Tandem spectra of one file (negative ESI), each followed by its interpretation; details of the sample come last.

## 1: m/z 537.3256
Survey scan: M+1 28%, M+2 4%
68.9341	5
78.9589	8
79.9460	6
79.9571	21
87.0450	9	C4H7O2-
96.9598	105	HO4S-
100.9334	8
101.0606	6	C5H9O2-
128.9495	6
130.9441	9
312.1720	12
537.3255	999	C30H49O6S- (precursor)
Annotation: Likely formula C30H50O6S ([M-H]-, ion C30H49O6S-). It comes off at 603 s. CE 35.
Chance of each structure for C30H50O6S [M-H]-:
13% CC(C)=CC(O)CC(C)C1CCC2(C)C3CCC4C(C)(CO)C(OS(=O)(=O)O)CCC45CC35CCC12C
87% other

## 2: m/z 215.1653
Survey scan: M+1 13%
59.0135	999	C2H3O2-
100.9335	95
124.1075	48
141.1278	66	C9H17O- loss of C3H6O2
169.1598	68	C11H21O- loss of CH2O2
187.1338	95	C10H19O3- loss of C2H4
215.1651	204	C12H23O3- (precursor)
Annotation: Ion formula C12H23O3-; adduct and structure open. It comes off at 603 s. CE 35.

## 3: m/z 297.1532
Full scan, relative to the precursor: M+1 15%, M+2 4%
79.9571	14
183.0119	531	C8H7O3S-
184.0198	91	C8H8O3S-•
197.0274	22	C9H9O3S-
198.0350	15
297.1528	999	C16H25O3S- (precursor)
Annotation: Likely formula C16H26O3S ([M-H]-, ion C16H25O3S-). It comes off at 604 s. CE 35.
Chance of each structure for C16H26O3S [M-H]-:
19% 4-decan-3-ylbenzenesulfonic acid, CCCCCCCC(CC)c1ccc(S(=O)(=O)O)cc1
7% 4-decan-2-ylbenzenesulfonic acid, CCCCCCCCC(C)c1ccc(S(=O)(=O)O)cc1
5% 4-decylbenzenesulfonic acid, CCCCCCCCCCc1ccc(S(=O)(=O)O)cc1
4% 4-decan-5-ylbenzenesulfonic acid, CCCCCC(CCCC)c1ccc(S(=O)(=O)O)cc1
4% C10-LAS, CCCCCCC(CCC)c1ccc(S(=O)(=O)O)cc1
61% other

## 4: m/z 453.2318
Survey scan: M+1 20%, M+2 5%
78.9587	49
96.9598	999	HO4S-
112.9853	26
152.9956	44
233.1546	24
407.3279	45
453.2314	737	C24H37O6S- (precursor)
Annotation: Ion formula C24H37O6S-; adduct and structure open. Another ion of the same compound would help confirm this. It comes off at 605 s. CE 35.

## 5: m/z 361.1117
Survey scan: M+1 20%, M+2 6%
73.0160	26
79.9571	547
80.9650	53	HO3S-
81.9530	34
91.0221	23
96.9599	239	HO4S-
100.0244	23
119.1435	26
138.8925	22
155.1075	96	C9H15O2-
163.2031	20
171.1025	66	C9H15O3-
186.8806	22
202.9679	25
203.9291	25
207.1487	22
219.1057	58
235.1330	108
279.2326	30
281.1544	722	C19H21O2- loss of SO3
293.1785	84
297.2430	148
315.2542	86
337.7504	26
361.1113	999	C19H21O5S- (precursor)
Annotation: Likely formula C19H22O5S ([M-H]-, ion C19H21O5S-). It comes off at 605 s. CE 35.

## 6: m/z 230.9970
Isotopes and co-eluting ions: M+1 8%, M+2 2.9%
92.0265	264	C6H4O-•
96.9599	31
99.9254	29
110.9755	39
136.0163	191	C7H4O3-•
151.0398	999	C8H7O3- loss of SO3
230.9972	66	C8H7O6S- (precursor)
Annotation: Likely formula C8H8O6S ([M-H]-, ion C8H7O6S-). It comes off at 605 s. CE 35.
Chance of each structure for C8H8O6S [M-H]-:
49% methyl-4-hydroxybenzoate O-sulfate, COC(=O)c1ccc(OS(=O)(=O)O)cc1
4% Vanillin-4-sulfate, COc1cc(C=O)ccc1OS(=O)(=O)O
3% COC(=O)c1cccc(OS(=O)(=O)O)c1 (in silico)
44% other

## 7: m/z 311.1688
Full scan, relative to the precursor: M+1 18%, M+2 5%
146.9609	9
170.0039	10
174.9558	17
183.0119	387	C8H7O3S-
184.0198	68	C8H8O3S-•
197.0275	15
198.0354	8
311.1686	999	C17H27O3S- (precursor)
Annotation: Ion formula C17H27O3S-; adduct and structure open. Class: Benzene and substituted derivatives. It comes off at 607 s. CE 35.

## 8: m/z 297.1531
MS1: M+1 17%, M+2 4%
79.9571	14
170.0038	17
183.0119	522	C8H7O3S-
184.0199	95	C8H8O3S-•
197.0274	25	C9H9O3S-
198.0354	11
297.1529	999	C16H25O3S- (precursor)
Annotation: Likely formula C16H26O3S ([M-H]-, ion C16H25O3S-). Class: Benzene and substituted derivatives. It comes off at 610 s. CE 35.
Chance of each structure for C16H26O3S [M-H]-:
19% 4-decan-3-ylbenzenesulfonic acid, CCCCCCCC(CC)c1ccc(S(=O)(=O)O)cc1
7% 4-decan-2-ylbenzenesulfonic acid, CCCCCCCCC(C)c1ccc(S(=O)(=O)O)cc1
5% 4-decylbenzenesulfonic acid, CCCCCCCCCCc1ccc(S(=O)(=O)O)cc1
4% 4-decan-5-ylbenzenesulfonic acid, CCCCCC(CCCC)c1ccc(S(=O)(=O)O)cc1
4% C10-LAS, CCCCCCC(CCC)c1ccc(S(=O)(=O)O)cc1
61% other

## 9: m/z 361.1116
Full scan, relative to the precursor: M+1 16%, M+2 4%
50.9437	27
65.9627	23
79.9571	523
80.9649	66	HO3S-
96.9598	260	HO4S-
111.0776	26
126.1202	25
271.2062	73
281.1545	769	C19H21O2- loss of SO3
293.1785	101
297.2434	50
315.1969	29
315.2535	80
361.1111	999	C19H21O5S- (precursor)
Annotation: Likely formula C19H22O5S ([M-H]-, ion C19H21O5S-). It comes off at 610 s. CE 35.

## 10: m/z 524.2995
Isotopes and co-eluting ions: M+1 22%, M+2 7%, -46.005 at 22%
78.9588	263	O3P-
96.9599	43
96.9693	25
116.9283	20
152.9955	999	C3H6O5P-
171.0062	27	C3H8O6P-
283.2640	27	C18H35O2-
437.2671	245	C21H42O7P- loss of C3H5NO2
524.3057	80
Annotation: Lipid LPS 18:0 (C24H48NO9P, [M-H]-), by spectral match. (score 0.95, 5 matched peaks). It comes off at 611 s. CE 35.

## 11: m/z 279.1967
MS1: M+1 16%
57.0342	304	C3H5O-
59.0135	235	C2H3O2-
75.9870	57
85.0656	54	C5H9O-
96.9599	112
100.9334	112
113.0969	999	C7H13O-
122.9706	48
127.0762	45	C7H11O2-
130.9443	50
135.1174	78	C10H15-
139.8256	52
163.1365	51
179.1077	145	C11H15O2-
196.9130	43
217.1959	82	C16H25- loss of CH2O3
235.2064	115	C16H27O- loss of CO2
279.1965	849	C17H27O3- (precursor)
Annotation: Ion formula C17H27O3-; adduct and structure open. Class: Fatty Acyls. It comes off at 611 s. CE 35.

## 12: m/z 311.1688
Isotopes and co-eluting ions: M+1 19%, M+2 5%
146.9609	19
170.0041	11
174.9559	29
183.0119	425	C8H7O3S-
184.0198	75	C8H8O3S-•
197.0276	17	C9H9O3S-
198.0355	9
311.1686	999	C17H27O3S- (precursor)
Annotation: Ion formula C17H27O3S-; adduct and structure open. Class: Benzene and substituted derivatives. It comes off at 613 s. CE 35.

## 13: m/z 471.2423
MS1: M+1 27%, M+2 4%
79.9571	22
96.9598	643	HO4S-
98.9558	13
242.1764	51
471.2421	999	C24H39O7S- (precursor)
Annotation: Likely formula C24H40O7S ([M-H]-, ion C24H39O7S-). Class: Steroids and steroid derivatives. It comes off at 614 s. CE 35.
Chance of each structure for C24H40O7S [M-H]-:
13% CC(CCC(=O)O)C1CCC2C3CCC4CC(OS(=O)(=O)O)CCC4(C)C3CC(O)C12C
9% 3-Ketopetromyzonol sulfate, CC(CCCOS(=O)(=O)O)C1CCC2C3C(O)CC4CC(=O)CCC4(C)C3CC(O)C12C
6% Ursodeoxycholic acid 3-sulfate, CC(CCC(=O)O)C1CCC2C3C(O)CC4CC(OS(=O)(=O)O)CCC4(C)C3CCC12C
6% deoxycholic acid 12-sulfate, CC(CCC(=O)O)C1CCC2C3CCC4CC(O)CCC4(C)C3CC(OS(=O)(=O)O)C12C
66% other

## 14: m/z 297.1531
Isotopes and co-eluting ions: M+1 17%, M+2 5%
170.0041	15
183.0119	475	C8H7O3S-
184.0198	94	C8H8O3S-•
197.0279	26	C9H9O3S-
297.1529	999	C16H25O3S- (precursor)
Annotation: Likely formula C16H26O3S ([M-H]-, ion C16H25O3S-). It comes off at 615 s. CE 35.
Chance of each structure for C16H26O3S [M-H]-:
19% 4-decan-3-ylbenzenesulfonic acid, CCCCCCCC(CC)c1ccc(S(=O)(=O)O)cc1
7% 4-decan-2-ylbenzenesulfonic acid, CCCCCCCCC(C)c1ccc(S(=O)(=O)O)cc1
5% 4-decylbenzenesulfonic acid, CCCCCCCCCCc1ccc(S(=O)(=O)O)cc1
4% 4-decan-5-ylbenzenesulfonic acid, CCCCCC(CCCC)c1ccc(S(=O)(=O)O)cc1
4% C10-LAS, CCCCCCC(CCC)c1ccc(S(=O)(=O)O)cc1
61% other

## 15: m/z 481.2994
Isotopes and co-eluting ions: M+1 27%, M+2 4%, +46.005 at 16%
78.9587	24
96.9598	807	HO4S-
152.9955	36
283.2641	52	C18H35O2-
284.2673	87
481.2989	999	C27H45O5S- (precursor)
Annotation: Likely formula C27H46O5S ([M-H]-, ion C27H45O5S-). Class: Steroids and steroid derivatives. It comes off at 615 s. CE 35.
Chance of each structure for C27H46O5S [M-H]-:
45% larsucosterol, CC(CCCC(C)(C)O)C1CCC2C3CC=C4CC(OS(=O)(=O)O)CCC4(C)C3CCC12C
7% CC(C)CCCC(C)C1CCC2C3CC4OC45CC(OS(=O)(=O)O)CCC5(C)C3CCC12C
5% hydroxycholesterol 3-sulfate, CC(C)C(O)CCC(C)C1CCC2C3CC=C4CC(OS(=O)(=O)O)CCC4(C)C3CCC12C
4% hydroxycholesterol 24-sulfate, CC(C)C(CCC(C)C1CCC2C3CC=C4CC(O)CCC4(C)C3CCC12C)OS(=O)(=O)O
4% CC(C)CCCC(C)C1CCC2C3C(O)C=C4CC(OS(=O)(=O)O)CCC4(C)C3CCC12C
35% other

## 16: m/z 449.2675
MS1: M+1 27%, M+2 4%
62.9638	22
74.0245	133
78.9587	100	O3P-
80.9744	25
96.9598	30
110.9850	81	CH4O4P-
167.0112	107	C4H8O5P-
185.0217	34
281.2486	999	C18H33O2-
385.1783	28
449.2664	140	C22H42O7P- (precursor)
Annotation: Likely formula C22H43O7P ([M-H]-, ion C22H42O7P-). Class: Glycerophospholipids. It comes off at 616 s. CE 35.
Chance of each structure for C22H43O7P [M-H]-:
47% CCCCCCCCC=CCCCCCCCC(=O)OCC(O)COP(=O)(O)OC
17% CCCCCCCCC=CCCCCCCCC(=O)OC(CO)COP(=O)(O)OC
4% (2-methoxy-3-phosphonooxypropyl) (Z)-octadec-9-enoate, CCCCCCCCC=CCCCCCCCC(=O)OCC(COP(=O)(O)O)OC
32% other

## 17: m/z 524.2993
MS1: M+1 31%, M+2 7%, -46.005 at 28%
78.9588	277	O3P-
79.9571	22
96.9599	41
96.9693	23
152.9955	999	C3H6O5P-
171.0062	25	C3H8O6P-
437.2671	267	C21H42O7P- loss of C3H5NO2
524.3022	69	C24H47NO9P- (precursor)
Annotation: C24H48NO9P, seen as [M-H]-: LPS 18:0. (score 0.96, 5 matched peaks). It comes off at 616 s. CE 35.

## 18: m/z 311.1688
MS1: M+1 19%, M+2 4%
146.9609	15
170.0040	10
174.9559	25
183.0119	362	C8H7O3S-
184.0198	62	C8H8O3S-•
197.0276	15	C9H9O3S-
198.0353	7
311.1686	999	C17H27O3S- (precursor)
Annotation: Ion formula C17H27O3S-; adduct and structure open. It comes off at 618 s. CE 35.

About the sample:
Sample origin: Homo sapiens
Instrument: Thermo Fusion Tribrid Orbitrap
Material: colon biopsy
Treatment: before FMT-AID
Clinical group: ulcerative colitis
Sample: sample source: Biopsy; chromatography: Reversed phase; ACQUITY UPLC CSH C18 (100 x 1 mm, 1.7 um); factor: Pre-FMT
Project: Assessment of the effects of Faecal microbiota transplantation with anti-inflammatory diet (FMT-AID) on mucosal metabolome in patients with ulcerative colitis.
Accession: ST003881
